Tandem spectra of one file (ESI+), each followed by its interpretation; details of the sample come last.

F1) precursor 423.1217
133.0280|0.10 [C8H5O2+]
147.0804|0.05
149.0228|0.05 [C8H5O3+]
175.0744|0.08 [C11H11O2+]
195.0982|0.08
215.0698|0.08 [C13H11O3+]
251.1246|0.10
275.1057|0.06 [C19H15O2+]
335.0693|0.21
337.0849|0.13 [C23H13O3+]
353.0793|0.25 [C23H13O4+]
359.1058|0.06 [C26H15O2+]
361.2714|0.06
363.0636|0.92
363.1008|0.11 [C25H15O3+]
363.2138|0.05
365.0790|1.00 [C24H13O4+]
377.0794|0.06 [C25H13O4+]
377.1175|0.12
379.0954|0.12 [C25H15O4+]
380.0664|0.07
381.0737|0.68 [C24H13O5+]
387.1009|0.15 [C27H15O3+]
395.0829|0.10
395.1296|0.13
405.0731|0.07
405.1120|0.43
407.9990|0.06
The ion is C27H19O5+. RT 490 s.

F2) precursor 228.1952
69.0699|0.05 [C5H9+]
81.0693|0.12 [C6H9+]
83.0851|0.14 [C6H11+]
95.0849|0.35 [C7H11+]
97.1007|0.14 [C7H13+]
100.1115|0.27 [C6H14N+]
101.1148|0.24
107.0845|0.07 [C8H11+]
109.1008|0.33 [C8H13+]
111.0797|0.06 [C7H11O+]
119.0846|0.08 [C9H11+]
123.1156|0.05 [C9H15+]
133.1008|0.11 [C10H13+]
135.1151|0.05
137.0955|0.07
147.1157|0.07 [C11H15+]
151.1108|0.04 [C10H15O+]
151.1481|0.11 [C11H19+]
165.1631|0.06 [C12H21+]
175.1475|0.62 [C13H19+]
193.1584|0.28 [C13H21O+]
200.0772|0.05
207.9910|0.04
210.1669|0.32
210.1839|1.00 [C13H24NO+]
211.1687|0.08
228.1949|0.48 [C13H26NO2+ precursor]
C13H26NO2+; most likely C13H25NO2 as [M+H]+. No structure assigned. RT 495 s.
Ranked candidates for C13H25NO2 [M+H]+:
  13-aminotridec-8-enoic acid, NCCCCC=CCCCCCCC(=O)O 0.35
  not listed 0.65

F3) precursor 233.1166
69.0695|0.06 [C5H9+]
147.0435|0.32 [C9H7O2+]
149.0228|0.11 [C8H5O3+]
157.0643|0.05 [C11H9O+]
159.0434|1.00 [C10H7O2+]
173.1319|0.05
177.0538|0.10 [C10H9O3+]
179.0846|0.12 [C14H11+]
197.0952|0.49 [C14H13O+]
215.0705|0.04
215.1058|0.28 [C14H15O2+]
233.1162|0.25 [C14H17O3+ precursor]
The ion is C14H17O3+. RT 498 s.

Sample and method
Source given for the study: environmental samples
Instrument: LTQ Orbitrap Elite
This injection: latitude and longitude as deposited: 32.87 N, 117.25 W; method: LC-MS/MS positive mode, LTQ Orbitrap Elite; setting: coastal air; material: aerosol
Project: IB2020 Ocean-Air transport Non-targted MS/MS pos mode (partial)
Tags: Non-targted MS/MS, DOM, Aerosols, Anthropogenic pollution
